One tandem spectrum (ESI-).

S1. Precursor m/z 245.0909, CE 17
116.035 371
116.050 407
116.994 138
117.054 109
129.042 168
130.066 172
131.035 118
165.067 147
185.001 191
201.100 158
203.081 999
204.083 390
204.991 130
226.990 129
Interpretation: Ion formula C13H13N2O3-; adduct and structure open. Class: Carboxylic acids and derivatives. tR 6.1 min.
Assigned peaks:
m/z 203.081 C11H11N2O2-
m/z 130.066 C9H8N-
m/z 116.050 C8H6N-
m/z 116.035 C4H6NO3-

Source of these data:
Species: Homo sapiens
Instrument: Agilent 6550 QTOF
Run details: material: follicular fluid; method: RPLC negative mode; sample source: Follicular fluid; fertility status: Control
Project: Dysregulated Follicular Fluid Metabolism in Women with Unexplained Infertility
